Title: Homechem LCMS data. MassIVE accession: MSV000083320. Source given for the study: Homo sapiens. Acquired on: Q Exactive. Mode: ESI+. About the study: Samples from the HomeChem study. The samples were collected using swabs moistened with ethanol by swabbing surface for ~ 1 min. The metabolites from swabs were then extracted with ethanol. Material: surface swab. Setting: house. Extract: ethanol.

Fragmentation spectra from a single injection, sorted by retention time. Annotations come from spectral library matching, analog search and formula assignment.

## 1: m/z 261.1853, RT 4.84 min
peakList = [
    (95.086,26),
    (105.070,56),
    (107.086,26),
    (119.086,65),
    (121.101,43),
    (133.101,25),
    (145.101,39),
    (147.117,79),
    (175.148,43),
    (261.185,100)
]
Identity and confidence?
Ion formula C17H25O2+; adduct and structure open.
Assigned peaks: 95.086: C7H11+ | 105.070: C8H9+ | 107.086: C8H11+ | 119.086: C9H11+ | 121.101: C9H13+ | 133.101: C10H13+ | 145.101: C11H13+ | 147.117: C11H15+ | 175.148: C13H19+ loss of C4H6O2 | 261.185: C17H25O2+ precursor

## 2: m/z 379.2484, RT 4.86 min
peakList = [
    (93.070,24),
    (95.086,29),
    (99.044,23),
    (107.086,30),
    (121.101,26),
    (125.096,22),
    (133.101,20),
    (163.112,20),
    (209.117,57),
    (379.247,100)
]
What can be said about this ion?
Tentative composition C22H35O5+.
Assigned peaks: 93.070: C7H9+ | 95.086: C7H11+ | 99.044: C5H7O2+ | 107.086: C8H11+ | 121.101: C9H13+ | 133.101: C10H13+ | 163.112: C11H15O+ | 209.117: C12H17O3+ | 379.247: C22H35O5+ precursor

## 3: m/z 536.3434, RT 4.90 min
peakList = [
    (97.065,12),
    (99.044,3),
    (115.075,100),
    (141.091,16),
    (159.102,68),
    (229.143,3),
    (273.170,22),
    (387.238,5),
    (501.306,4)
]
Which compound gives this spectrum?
C26H50NO10+; most likely C26H46O10 as [M+NH4]+. No structure assigned.
Possible structures for C26H46O10 [M+NH4]+ (probability): 0.44 O=C(CCCCCO)OCCCCCC(=O)OCCOC(=O)CCCCCOC(=O)CCCCCO | 0.04 O=C(CCCCCO)OCCCCCC(=O)OCCCCCC(=O)OCCOC(=O)CCCCCO (in silico) | 0.52 not listed
Assigned peaks: 97.065: C6H9O+ | 115.075: C6H11O2+ | 141.091: C8H13O2+ | 159.102: C8H15O3+ | 273.170: C14H25O5+ | 387.238: C20H35O7+ | 501.306: C26H45O9+ loss of H2O + NH3

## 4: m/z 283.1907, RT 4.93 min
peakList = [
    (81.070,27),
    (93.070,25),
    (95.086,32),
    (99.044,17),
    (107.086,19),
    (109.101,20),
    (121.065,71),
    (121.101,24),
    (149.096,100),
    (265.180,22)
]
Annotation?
Ion formula C16H27O4+; adduct and structure open.
Assigned peaks: 81.070: C6H9+ | 93.070: C7H9+ | 95.086: C7H11+ | 99.044: C5H7O2+ | 107.086: C8H11+ | 109.101: C8H13+ | 121.065: C8H9O+ | 121.101: C9H13+ | 149.096: C10H13O+ | 265.180: C16H25O3+ loss of H2O

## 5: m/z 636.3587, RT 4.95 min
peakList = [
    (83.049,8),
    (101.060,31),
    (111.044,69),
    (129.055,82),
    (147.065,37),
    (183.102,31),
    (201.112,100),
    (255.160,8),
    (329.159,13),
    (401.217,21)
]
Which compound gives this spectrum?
C30H54NO13+; most likely C30H50O13 as [M+NH4]+. No structure assigned.
Possible structures for C30H50O13 [M+NH4]+ (probability): 0.19 O=C(O)CCCCC(=O)OCCCCOC(=O)CCCCC(=O)OCCCCOC(=O)CCCCC(=O)OCCCCO (in silico) | 0.81 not listed
Assigned peaks: 83.049: C5H7O+ | 101.060: C5H9O2+ | 111.044: C6H7O2+ | 129.055: C6H9O3+ | 147.065: C6H11O4+ | 183.102: C10H15O3+ | 201.112: C10H17O4+ | 255.160: C14H23O4+ | 329.159: C16H25O7+ | 401.217: C20H33O8+

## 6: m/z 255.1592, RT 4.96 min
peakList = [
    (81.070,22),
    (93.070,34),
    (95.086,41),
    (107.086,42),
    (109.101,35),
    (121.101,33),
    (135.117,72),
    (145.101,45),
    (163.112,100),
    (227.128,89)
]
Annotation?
C14H23O4+; most likely C14H22O4 as [M+H]+. No structure assigned.
Assigned peaks: 81.070: C6H9+ | 93.070: C7H9+ | 95.086: C7H11+ | 107.086: C8H11+ | 109.101: C8H13+ | 121.101: C9H13+ | 135.117: C10H15+ | 145.101: C11H13+ | 163.112: C11H15O+ loss of C3H8O3 | 227.128: C12H19O4+ loss of C2H4

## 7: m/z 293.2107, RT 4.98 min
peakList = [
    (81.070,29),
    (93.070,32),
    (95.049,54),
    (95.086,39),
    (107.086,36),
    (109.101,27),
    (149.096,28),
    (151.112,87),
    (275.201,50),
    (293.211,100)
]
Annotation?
Ion formula C18H29O3+; adduct and structure open.
Assigned peaks: 81.070: C6H9+ | 93.070: C7H9+ | 95.049: C6H7O+ | 95.086: C7H11+ | 107.086: C8H11+ | 109.101: C8H13+ | 149.096: C10H13O+ | 151.112: C10H15O+ | 275.201: C18H27O2+ loss of H2O | 293.211: C18H29O3+ precursor

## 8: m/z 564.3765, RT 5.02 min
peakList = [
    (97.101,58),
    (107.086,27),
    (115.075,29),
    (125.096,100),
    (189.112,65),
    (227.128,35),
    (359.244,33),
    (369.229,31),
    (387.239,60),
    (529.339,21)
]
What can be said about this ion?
C28H54NO10+; most likely C28H50O10 as [M+NH4]+. No structure assigned.
Assigned peaks: 97.101: C7H13+ | 107.086: C8H11+ | 115.075: C6H11O2+ | 189.112: C9H17O4+ | 227.128: C12H19O4+ | 359.244: C19H35O6+ | 387.239: C20H35O7+ | 529.339: C28H49O9+ loss of H2O + NH3

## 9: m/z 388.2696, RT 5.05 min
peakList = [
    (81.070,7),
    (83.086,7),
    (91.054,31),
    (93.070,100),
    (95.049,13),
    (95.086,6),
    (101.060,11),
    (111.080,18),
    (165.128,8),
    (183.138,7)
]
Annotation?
Ion formula C20H38NO6+; adduct and structure open.
Assigned peaks: 81.070: C6H9+ | 83.086: C6H11+ | 91.054: C7H7+ | 93.070: C7H9+ | 95.049: C6H7O+ | 95.086: C7H11+ | 101.060: C5H9O2+ | 111.080: C7H11O+ | 165.128: C11H17O+ | 183.138: C11H19O2+

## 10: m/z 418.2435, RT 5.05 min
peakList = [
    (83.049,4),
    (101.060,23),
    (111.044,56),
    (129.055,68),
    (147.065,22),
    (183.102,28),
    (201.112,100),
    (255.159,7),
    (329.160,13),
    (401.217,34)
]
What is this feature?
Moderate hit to (AA-BD)2 cylic, O=C1CCCCC(=O)OCCCCOC(=O)CCCCC(=O)OCCCCO1; C20H32O8 as [M+NH4]+. The formula is firmer than the structure.
Assigned peaks: 83.049: C5H7O+ | 101.060: C5H9O2+ | 111.044: C6H7O2+ | 129.055: C6H9O3+ | 147.065: C6H11O4+ | 183.102: C10H15O3+ | 201.112: C10H17O4+ | 255.159: C14H23O4+ | 401.217: C20H33O8+ loss of NH3

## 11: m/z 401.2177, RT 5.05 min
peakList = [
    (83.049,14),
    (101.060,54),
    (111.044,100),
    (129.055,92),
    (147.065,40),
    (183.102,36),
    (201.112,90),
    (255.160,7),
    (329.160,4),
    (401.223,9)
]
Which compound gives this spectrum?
Ion formula C20H33O8+; adduct and structure open.
Assigned peaks: 83.049: C5H7O+ | 101.060: C5H9O2+ | 111.044: C6H7O2+ | 129.055: C6H9O3+ | 147.065: C6H11O4+ | 183.102: C10H15O3+ | 201.112: C10H17O4+ | 255.160: C14H23O4+

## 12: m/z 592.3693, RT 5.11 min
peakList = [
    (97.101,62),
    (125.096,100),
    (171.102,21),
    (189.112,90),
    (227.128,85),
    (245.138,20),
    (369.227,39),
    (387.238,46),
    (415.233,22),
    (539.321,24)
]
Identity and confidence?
C29H54NO11+; most likely C29H50O11 as [M+NH4]+. No structure assigned.
Assigned peaks: 97.101: C7H13+ | 171.102: C9H15O3+ | 189.112: C9H17O4+ | 227.128: C12H19O4+ | 245.138: C12H21O5+ | 369.227: C20H33O6+ | 387.238: C20H35O7+ | 415.233: C21H35O8+ | 539.321: C29H47O9+ loss of 2 H2O + NH3
